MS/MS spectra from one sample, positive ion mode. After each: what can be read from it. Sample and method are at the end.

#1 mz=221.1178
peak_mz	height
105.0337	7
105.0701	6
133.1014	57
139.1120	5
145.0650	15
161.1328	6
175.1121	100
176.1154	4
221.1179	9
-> Ion C13H17O3+, likely [M+H]+ of C13H16O3; structure open. (p = 0.86). It comes off at 194 s.
Peak assignments: 105.0337 = C7H5O+; 105.0701 = C8H9+; 133.1014 = C10H13+ (loss of C3H4O3); 139.1120 = C9H15O+ (loss of C4H2O2); 145.0650 = C10H9O+ (loss of C3H8O2); 175.1121 = C12H15O+ (loss of CH2O2); 221.1179 = precursor

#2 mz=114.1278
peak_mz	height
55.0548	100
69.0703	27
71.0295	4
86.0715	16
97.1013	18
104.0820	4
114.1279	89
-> Ion formula C7H16N+; adduct and structure open. May be an in-source fragment. (p = 1.00). It comes off at 197 s.
Peak assignments: 55.0548 = C4H7+ (loss of C3H9N); 69.0703 = C5H9+ (loss of C2H7N); 97.1013 = C7H13+ (loss of NH3); 114.1279 = precursor

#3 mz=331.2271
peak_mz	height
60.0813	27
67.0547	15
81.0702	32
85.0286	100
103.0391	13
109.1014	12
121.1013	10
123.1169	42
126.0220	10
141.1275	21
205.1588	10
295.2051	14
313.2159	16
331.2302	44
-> Ion formula C21H31O3+; adduct and structure open. May be an in-source fragment. (p = 1.00). It comes off at 192 s.
Peak assignments: 67.0547 = C5H7+; 81.0702 = C6H9+; 85.0286 = C4H5O2+; 103.0391 = C4H7O3+; 109.1014 = C8H13+; 121.1013 = C9H13+; 123.1169 = C9H15+; 141.1275 = C9H17O+; 205.1588 = C14H21O+; 295.2051 = C21H27O+ (loss of 2 H2O); 313.2159 = C21H29O2+ (loss of H2O); 331.2302 = precursor

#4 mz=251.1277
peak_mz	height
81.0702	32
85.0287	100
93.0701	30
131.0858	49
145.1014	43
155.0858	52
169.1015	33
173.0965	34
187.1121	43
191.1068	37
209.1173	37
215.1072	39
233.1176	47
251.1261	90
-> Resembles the [M+H]+ spectrum of parthenolide (C=C1C(=O)OC2C1CCC(C)=CCCC1(C)OC21, m/z 249.1485); the precursor differs by +O -CH2. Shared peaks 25, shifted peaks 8. Ion C14H19O4+, neutral C14H18O4. The formula is firmer than the structure. It comes off at 193 s.
Peak assignments: 81.0702 = C6H9+; 93.0701 = C7H9+; 131.0858 = C10H11+; 145.1014 = C11H13+; 155.0858 = C12H11+ (loss of C2H8O4); 173.0965 = C12H13O+ (loss of C2H6O3); 187.1121 = C13H15O+ (loss of CH2O2 + H2O); 191.1068 = C12H15O2+ (loss of C2H4O2); 215.1072 = C14H15O2+ (loss of 2 H2O); 233.1176 = C14H17O3+ (loss of H2O); 251.1261 = precursor

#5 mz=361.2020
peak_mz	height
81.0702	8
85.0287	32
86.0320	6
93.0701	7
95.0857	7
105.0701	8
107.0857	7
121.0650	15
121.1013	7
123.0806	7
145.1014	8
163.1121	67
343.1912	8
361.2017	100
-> Ion C21H29O5+, likely [M+H]+ of C21H28O5; structure open. (p = 0.97). It comes off at 199 s.
Peak assignments: 81.0702 = C6H9+; 85.0287 = C4H5O2+; 93.0701 = C7H9+; 95.0857 = C7H11+; 105.0701 = C8H9+; 107.0857 = C8H11+; 121.0650 = C8H9O+; 121.1013 = C9H13+; 123.0806 = C8H11O+; 145.1014 = C11H13+; 163.1121 = C11H15O+; 343.1912 = C21H27O4+ (loss of H2O); 361.2017 = precursor
Ranked candidates for C21H28O5 [M+H]+: Cortisone, CC12CCC(=O)C=C1CCC1C2C(=O)CC2(C)C1CCC2(O)C(=O)CO (33%); CC12CCC(=O)C=C1CCC1C2C(=O)CC2(C)C(C(=O)CO)CCC12O (5%); CC(=O)C1CCC2C3CCC4=CC(=O)C(O)(O)CC4(C)C3C(=O)CC12C (5%); other (57%)

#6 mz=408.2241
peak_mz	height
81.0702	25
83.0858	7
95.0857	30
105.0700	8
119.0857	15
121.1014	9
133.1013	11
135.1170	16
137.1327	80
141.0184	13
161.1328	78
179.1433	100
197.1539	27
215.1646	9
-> Ion C18H34NO9+, likely [M+NH4]+ of C18H30O9; structure open. (p = 0.97). It comes off at 203 s.
Peak assignments: 81.0702 = C6H9+; 83.0858 = C6H11+; 95.0857 = C7H11+; 105.0700 = C8H9+; 119.0857 = C9H11+; 121.1014 = C9H13+; 133.1013 = C10H13+; 135.1170 = C10H15+; 137.1327 = C10H17+; 141.0184 = C6H5O4+; 161.1328 = C12H17+; 179.1433 = C12H19O+; 197.1539 = C12H21O2+; 215.1646 = C12H23O3+

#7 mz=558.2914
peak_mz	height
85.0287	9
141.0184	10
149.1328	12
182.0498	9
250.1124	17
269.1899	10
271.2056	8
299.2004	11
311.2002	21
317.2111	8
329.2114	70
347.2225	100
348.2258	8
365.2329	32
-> Ion C27H44NO11+, likely [M+NH4]+ of C27H40O11; structure open. (p = 0.98). It comes off at 195 s.
Peak assignments: 85.0287 = C4H5O2+; 141.0184 = C6H5O4+; 149.1328 = C11H17+; 269.1899 = C19H25O+; 271.2056 = C19H27O+; 299.2004 = C20H27O2+; 317.2111 = C20H29O3+; 329.2114 = C21H29O3+; 347.2225 = C21H31O4+; 365.2329 = C21H33O5+
Ranked candidates for C27H40O11 [M+NH4]+: CC12CCC(OC3OC(C(=O)O)C(O)C(O)C3O)CC1CCC1C2C(=O)CC2(C)C1CCC2(O)C(=O)CO (30%); CC12CCC(O)CC1CCC1C2C(=O)CC2(C)C1CCC2(O)C(=O)COC1OC(C(=O)O)C(O)C(O)C1O (19%); other (51%)

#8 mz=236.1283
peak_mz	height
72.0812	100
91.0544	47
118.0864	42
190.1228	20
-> [M+H]+ of C13H17NO3; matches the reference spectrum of CC(C)C(NC(=O)Cc1ccccc1)C(=O)O. A positional isomer or stereoisomer could give the same spectrum. It comes off at 188 s.
Peak assignments: 72.0812 = C4H10N+ valine immonium; 91.0544 = C7H7+ benzyl/tropylium; 118.0864 = C5H12NO2+; 190.1228 = C12H16NO+ (loss of CH2O2)

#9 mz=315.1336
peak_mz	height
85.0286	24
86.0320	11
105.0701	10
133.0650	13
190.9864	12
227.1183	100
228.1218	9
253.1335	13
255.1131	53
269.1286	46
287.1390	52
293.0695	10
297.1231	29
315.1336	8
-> Ion C17H19N2O4+, likely [M+H]+ of C17H18N2O4; structure open. (p = 0.77). It comes off at 195 s.
Peak assignments: 85.0286 = C4H5O2+; 105.0701 = C8H9+; 133.0650 = C9H9O+; 227.1183 = C14H15N2O+ (loss of C3H4O3); 253.1335 = C16H17N2O+ (loss of CH2O3); 255.1131 = C15H15N2O2+ (loss of C2H4O2); 269.1286 = C16H17N2O2+ (loss of CH2O2); 287.1390 = C16H19N2O3+ (loss of CO); 297.1231 = C17H17N2O3+ (loss of H2O); 315.1336 = precursor
Ranked candidates for C17H18N2O4 [M+H]+: C=CC1=C(C)C(=O)NC1=Cc1[nH]c(C=O)c(CCC(=O)O)c1C (27%); C=CC1=C(C)C(=Cc2[nH]c(C=O)c(CCC(=O)O)c2C)NC1=O (6%); other (67%)

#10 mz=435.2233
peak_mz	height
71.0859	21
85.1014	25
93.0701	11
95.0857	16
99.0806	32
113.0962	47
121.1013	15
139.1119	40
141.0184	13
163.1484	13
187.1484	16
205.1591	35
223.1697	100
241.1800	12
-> Ion C20H35O10+, likely [M+H]+ of C20H34O10; structure open. Likely class: Fatty Acyls. (p = 0.92). It comes off at 189 s.
Peak assignments: 71.0859 = C5H11+; 85.1014 = C6H13+; 93.0701 = C7H9+; 95.0857 = C7H11+; 99.0806 = C6H11O+; 113.0962 = C7H13O+; 121.1013 = C9H13+; 139.1119 = C9H15O+; 141.0184 = C6H5O4+; 163.1484 = C12H19+; 187.1484 = C14H19+; 205.1591 = C14H21O+; 223.1697 = C14H23O2+; 241.1800 = C14H25O3+

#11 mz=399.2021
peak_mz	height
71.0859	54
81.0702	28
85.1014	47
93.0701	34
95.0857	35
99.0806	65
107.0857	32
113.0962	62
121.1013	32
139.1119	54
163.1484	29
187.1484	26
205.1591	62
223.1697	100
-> Ion formula C20H31O8+; adduct and structure open. (p = 0.93). It comes off at 191 s.
Peak assignments: 71.0859 = C5H11+; 81.0702 = C6H9+; 85.1014 = C6H13+; 93.0701 = C7H9+; 95.0857 = C7H11+; 99.0806 = C6H11O+; 107.0857 = C8H11+; 113.0962 = C7H13O+; 121.1013 = C9H13+; 139.1119 = C9H15O+; 163.1484 = C12H19+; 187.1484 = C14H19+; 205.1591 = C14H21O+; 223.1697 = C14H23O2+

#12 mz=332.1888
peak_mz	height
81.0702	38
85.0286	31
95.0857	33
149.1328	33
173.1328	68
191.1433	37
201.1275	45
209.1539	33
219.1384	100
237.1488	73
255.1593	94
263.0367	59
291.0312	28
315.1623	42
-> Ion formula C16H30NO4S+; adduct and structure open. (p = 0.90). It comes off at 197 s.
Peak assignments: 81.0702 = C6H9+; 85.0286 = C4H5O2+; 95.0857 = C7H11+; 149.1328 = C11H17+; 173.1328 = C13H17+; 191.1433 = C13H19O+; 201.1275 = C14H17O+; 209.1539 = C13H21O2+; 219.1384 = C14H19O2+; 237.1488 = C14H21O3+ (loss of C2H9NOS); 255.1593 = C14H23O4+ (loss of C2H7NS); 315.1623 = C16H27O4S+ (loss of NH3)

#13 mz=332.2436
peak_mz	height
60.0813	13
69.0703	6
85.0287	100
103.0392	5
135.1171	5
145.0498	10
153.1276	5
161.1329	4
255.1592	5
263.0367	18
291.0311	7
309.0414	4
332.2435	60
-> acylcarnitine; CAR 10:0;O; C17H33NO5; [M+H]+. The places of the oxygens and of any double bond are not determined. It comes off at 202 s.
Peak assignments: 60.0813 = C3H10N+; 69.0703 = C5H9+; 85.0287 = C4H5O2+; 103.0392 = C4H7O3+; 135.1171 = C10H15+; 145.0498 = C6H9O4+; 153.1276 = C10H17O+; 161.1329 = C12H17+; 255.1592 = C14H23O4+ (loss of C3H11NO); 332.2435 = precursor

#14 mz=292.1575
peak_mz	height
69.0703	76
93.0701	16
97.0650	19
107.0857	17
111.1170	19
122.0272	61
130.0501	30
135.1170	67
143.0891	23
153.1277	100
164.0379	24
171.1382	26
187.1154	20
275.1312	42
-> Ion formula C13H26NO4S+; adduct and structure open. Likely class: Carboxylic acids and derivatives. (p = 0.99). It comes off at 200 s.
Peak assignments: 69.0703 = C5H9+; 93.0701 = C7H9+; 97.0650 = C6H9O+; 107.0857 = C8H11+; 111.1170 = C8H15+; 122.0272 = C3H8NO2S+; 130.0501 = C5H8NO3+; 135.1170 = C10H15+; 143.0891 = C8H15S+; 153.1277 = C10H17O+; 164.0379 = C5H10NO3S+; 171.1382 = C10H19O2+; 187.1154 = C10H19OS+; 275.1312 = C13H23O4S+ (loss of NH3)

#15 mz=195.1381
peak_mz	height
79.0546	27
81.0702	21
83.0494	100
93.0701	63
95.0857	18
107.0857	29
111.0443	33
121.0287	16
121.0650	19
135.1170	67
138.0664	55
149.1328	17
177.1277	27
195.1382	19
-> Ion formula C12H19O2+; adduct and structure open. (p = 1.00). It comes off at 194 s.
Peak assignments: 79.0546 = C6H7+; 81.0702 = C6H9+; 83.0494 = C5H7O+; 93.0701 = C7H9+; 95.0857 = C7H11+; 107.0857 = C8H11+ (loss of C4H8O2); 111.0443 = C6H7O2+ (loss of C6H12); 121.0650 = C8H9O+ (loss of C4H10O); 135.1170 = C10H15+ (loss of C2H4O2); 149.1328 = C11H17+ (loss of CH2O2); 177.1277 = C12H17O+ (loss of H2O); 195.1382 = precursor

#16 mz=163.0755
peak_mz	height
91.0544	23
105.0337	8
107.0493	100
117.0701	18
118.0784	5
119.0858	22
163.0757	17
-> Ion formula C10H11O2+; adduct and structure open. May be an in-source fragment. (p = 1.00). It comes off at 198 s.
Peak assignments: 91.0544 = C7H7+ (loss of C3H4O2); 105.0337 = C7H5O+ (loss of C3H6O); 107.0493 = C7H7O+ (loss of C3H4O); 117.0701 = C9H9+ (loss of CH2O2); 119.0858 = C9H11+ (loss of CO2); 163.0757 = precursor

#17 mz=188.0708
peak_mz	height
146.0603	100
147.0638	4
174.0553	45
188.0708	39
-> Ion formula C11H10NO2+; adduct and structure open. (p = 1.00). It comes off at 196 s.
Peak assignments: 146.0603 = C9H8NO+ (loss of C2H2O); 174.0553 = C10H8NO2+ (loss of CH2); 188.0708 = precursor

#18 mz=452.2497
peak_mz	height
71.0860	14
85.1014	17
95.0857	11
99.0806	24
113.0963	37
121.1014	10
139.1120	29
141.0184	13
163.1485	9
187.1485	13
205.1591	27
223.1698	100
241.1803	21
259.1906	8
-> Ion C20H38NO10+, likely [M+NH4]+ of C20H34O10; structure open. (p = 0.95). It comes off at 190 s.
Peak assignments: 71.0860 = C5H11+; 85.1014 = C6H13+; 95.0857 = C7H11+; 99.0806 = C6H11O+; 113.0963 = C7H13O+; 121.1014 = C9H13+; 139.1120 = C9H15O+; 141.0184 = C6H5O4+; 163.1485 = C12H19+; 187.1485 = C14H19+; 205.1591 = C14H21O+; 223.1698 = C14H23O2+; 241.1803 = C14H25O3+; 259.1906 = C14H27O4+

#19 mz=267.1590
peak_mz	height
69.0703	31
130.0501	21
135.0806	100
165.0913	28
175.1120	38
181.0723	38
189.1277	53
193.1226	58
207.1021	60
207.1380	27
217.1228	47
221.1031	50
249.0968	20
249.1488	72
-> Ion formula C15H23O4+; adduct and structure open. (p = 1.00). It comes off at 195 s.
Peak assignments: 69.0703 = C5H9+; 135.0806 = C9H11O+; 165.0913 = C10H13O2+; 175.1120 = C12H15O+ (loss of C3H8O3); 189.1277 = C13H17O+ (loss of C2H6O3); 193.1226 = C12H17O2+ (loss of C3H6O2); 207.1021 = C12H15O3+ (loss of C3H8O); 207.1380 = C13H19O2+ (loss of C2H4O2); 217.1228 = C14H17O2+ (loss of CH6O2); 249.1488 = C15H21O3+ (loss of H2O)

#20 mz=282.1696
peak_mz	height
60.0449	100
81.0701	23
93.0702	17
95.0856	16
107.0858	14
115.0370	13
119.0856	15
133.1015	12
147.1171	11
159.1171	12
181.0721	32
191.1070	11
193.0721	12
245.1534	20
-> Ion formula C15H24NO4+; adduct and structure open. (p = 0.97). It comes off at 197 s.
Peak assignments: 81.0701 = C6H9+; 93.0702 = C7H9+; 95.0856 = C7H11+; 107.0858 = C8H11+; 119.0856 = C9H11+; 133.1015 = C10H13+; 147.1171 = C11H15+; 159.1171 = C12H15+; 191.1070 = C12H15O2+ (loss of C3H9NO2)

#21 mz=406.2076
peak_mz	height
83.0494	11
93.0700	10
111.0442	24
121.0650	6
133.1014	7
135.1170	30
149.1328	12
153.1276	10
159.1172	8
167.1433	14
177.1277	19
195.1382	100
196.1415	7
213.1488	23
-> Ion C18H32NO9+, likely [M+NH4]+ of C18H28O9; structure open. (p = 0.98). It comes off at 191 s.
Peak assignments: 83.0494 = C5H7O+; 93.0700 = C7H9+; 111.0442 = C6H7O2+; 121.0650 = C8H9O+; 133.1014 = C10H13+; 135.1170 = C10H15+; 149.1328 = C11H17+; 153.1276 = C10H17O+; 159.1172 = C12H15+; 167.1433 = C11H19O+; 177.1277 = C12H17O+; 195.1382 = C12H19O2+; 213.1488 = C12H21O3+

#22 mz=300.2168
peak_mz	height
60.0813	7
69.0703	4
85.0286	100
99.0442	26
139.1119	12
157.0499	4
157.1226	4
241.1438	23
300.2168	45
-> [M+H]+ of CAR 9:1, C16H29NO4 (rule-based lipid annotation). It comes off at 202 s.
Peak assignments: 60.0813 = C3H10N+; 69.0703 = C5H9+; 85.0286 = C4H5O2+; 99.0442 = C5H7O2+; 139.1119 = C9H15O+; 157.0499 = C7H9O4+; 157.1226 = C9H17O2+; 241.1438 = C13H21O4+ (loss of C3H9N); 300.2168 = precursor

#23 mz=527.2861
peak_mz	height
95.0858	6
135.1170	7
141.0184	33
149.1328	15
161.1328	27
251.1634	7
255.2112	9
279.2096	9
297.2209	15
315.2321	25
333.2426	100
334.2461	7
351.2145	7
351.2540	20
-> Ion C27H43O10+, likely [M+H]+ of C27H42O10; structure open. (p = 0.95). It comes off at 203 s.
Peak assignments: 95.0858 = C7H11+; 135.1170 = C10H15+; 141.0184 = C6H5O4+; 149.1328 = C11H17+; 161.1328 = C12H17+; 251.1634 = C15H23O3+; 255.2112 = C19H27+; 279.2096 = C21H27+; 297.2209 = C21H29O+; 315.2321 = C21H31O2+; 333.2426 = C21H33O3+; 351.2540 = C21H35O4+
Ranked candidates for C27H42O10 [M+H]+: CC12CC(=O)C3C(CCC4CC(OC5OC(C(=O)O)C(O)C(O)C5O)CCC43C)C1CCC2C(O)CO (8%); CC12CCC(O)CC1CCC1C2CCC2(C)C1CCC2(O)C(=O)COC1OC(C(=O)O)C(O)C(O)C1O (4%); other (88%)

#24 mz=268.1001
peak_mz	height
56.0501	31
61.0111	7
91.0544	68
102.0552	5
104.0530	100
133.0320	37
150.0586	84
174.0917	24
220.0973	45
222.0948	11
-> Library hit: c1ccccc1CC(=O)NC(CCSC)C(=O)O; C13H17NO3S; [M+H]+. Regioisomers cannot be ruled out by MS2. It comes off at 189 s.
Peak assignments: 56.0501 = C3H6N+; 61.0111 = C2H5S+; 91.0544 = C7H7+ benzyl/tropylium; 102.0552 = C4H8NO2+; 104.0530 = C4H10NS+; 133.0320 = C5H9O2S+; 150.0586 = C5H12NO2S+; 174.0917 = C11H12NO+ (loss of C2H6O2S); 220.0973 = C12H14NO3+ (loss of CH4S); 222.0948 = C12H16NOS+ (loss of CH2O2)

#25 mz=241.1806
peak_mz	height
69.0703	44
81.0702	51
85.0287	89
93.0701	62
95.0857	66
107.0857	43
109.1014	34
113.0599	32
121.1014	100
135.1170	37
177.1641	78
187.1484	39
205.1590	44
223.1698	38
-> Ion formula C14H25O3+; adduct and structure open. (p = 1.00). It comes off at 202 s.
Peak assignments: 69.0703 = C5H9+; 81.0702 = C6H9+; 85.0287 = C4H5O2+; 93.0701 = C7H9+; 95.0857 = C7H11+; 107.0857 = C8H11+; 109.1014 = C8H13+; 113.0599 = C6H9O2+; 121.1014 = C9H13+; 135.1170 = C10H15+; 177.1641 = C13H21+ (loss of CH2O2 + H2O); 187.1484 = C14H19+ (loss of 3 H2O); 205.1590 = C14H21O+ (loss of 2 H2O); 223.1698 = C14H23O2+ (loss of H2O)

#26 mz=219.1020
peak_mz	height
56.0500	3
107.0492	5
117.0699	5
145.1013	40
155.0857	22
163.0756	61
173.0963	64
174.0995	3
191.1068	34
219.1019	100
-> Ion formula C13H15O3+; adduct and structure open. Likely class: Phenylpropanoic acids. (p = 1.00). It comes off at 196 s.
Peak assignments: 107.0492 = C7H7O+; 117.0699 = C9H9+; 145.1013 = C11H13+ (loss of C2H2O3); 155.0857 = C12H11+ (loss of CH2O2 + H2O); 163.0756 = C10H11O2+ (loss of C3H4O); 173.0963 = C12H13O+ (loss of CH2O2); 191.1068 = C12H15O2+ (loss of CO); 219.1019 = precursor

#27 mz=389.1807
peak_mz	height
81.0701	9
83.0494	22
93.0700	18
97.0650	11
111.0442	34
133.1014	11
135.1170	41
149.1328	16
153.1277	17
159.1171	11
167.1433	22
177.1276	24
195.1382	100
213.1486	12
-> Ion formula C18H29O9+; adduct and structure open. (p = 0.99). It comes off at 192 s.
Peak assignments: 81.0701 = C6H9+; 83.0494 = C5H7O+; 93.0700 = C7H9+; 97.0650 = C6H9O+; 111.0442 = C6H7O2+; 133.1014 = C10H13+; 135.1170 = C10H15+; 149.1328 = C11H17+; 153.1277 = C10H17O+; 159.1171 = C12H15+; 167.1433 = C11H19O+; 177.1276 = C12H17O+; 195.1382 = C12H19O2+; 213.1486 = C12H21O3+

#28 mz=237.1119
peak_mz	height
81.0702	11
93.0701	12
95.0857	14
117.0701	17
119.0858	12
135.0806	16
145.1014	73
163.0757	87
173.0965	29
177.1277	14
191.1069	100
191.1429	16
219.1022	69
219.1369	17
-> Ion C13H17O4+, likely [M+H]+ of C13H16O4; structure open. (p = 0.76). It comes off at 199 s.
Peak assignments: 81.0702 = C6H9+; 93.0701 = C7H9+; 95.0857 = C7H11+; 117.0701 = C9H9+; 119.0858 = C9H11+; 135.0806 = C9H11O+; 145.1014 = C11H13+ (loss of C2H4O4); 163.0757 = C10H11O2+ (loss of C3H6O2); 173.0965 = C12H13O+ (loss of CH2O2 + H2O); 191.1069 = C12H15O2+ (loss of CH2O2); 219.1022 = C13H15O3+ (loss of H2O)

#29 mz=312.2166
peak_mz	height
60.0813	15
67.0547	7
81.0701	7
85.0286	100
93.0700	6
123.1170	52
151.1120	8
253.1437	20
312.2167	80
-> Lipid: CAR 10:2 (C17H29NO4, [M+H]+). It comes off at 189 s.
Peak assignments: 60.0813 = C3H10N+; 67.0547 = C5H7+; 81.0701 = C6H9+; 85.0286 = C4H5O2+; 93.0700 = C7H9+; 123.1170 = C9H15+; 151.1120 = C10H15O+; 253.1437 = C14H21O4+ (loss of C3H9N); 312.2167 = precursor

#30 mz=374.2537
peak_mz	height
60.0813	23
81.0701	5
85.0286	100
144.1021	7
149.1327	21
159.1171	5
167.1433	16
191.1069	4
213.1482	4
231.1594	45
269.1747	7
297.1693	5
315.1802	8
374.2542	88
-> Level 3: CAR 12:1;O2 | C19H35NO6 | [M+H]+. It comes off at 197 s.
Peak assignments: 60.0813 = C3H10N+; 81.0701 = C6H9+; 85.0286 = C4H5O2+; 144.1021 = C7H14NO2+; 149.1327 = C11H17+; 159.1171 = C12H15+; 167.1433 = C11H19O+; 191.1069 = C12H15O2+; 213.1482 = C12H21O3+; 231.1594 = C12H23O4+; 269.1747 = C15H25O4+; 297.1693 = C16H25O5+ (loss of C3H11NO); 315.1802 = C16H27O6+ (loss of C3H9N); 374.2542 = precursor

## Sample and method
Source: Homo sapiens
Instrument: Q Exactive
Study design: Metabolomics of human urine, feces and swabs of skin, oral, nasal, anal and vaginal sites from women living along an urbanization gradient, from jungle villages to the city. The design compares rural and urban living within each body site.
Sample metadata: method: C18 positive ESI, Q Exactive; material: urine; clinical group: healthy; extract: methanol
Title: Amerindians UrbanizationGradient
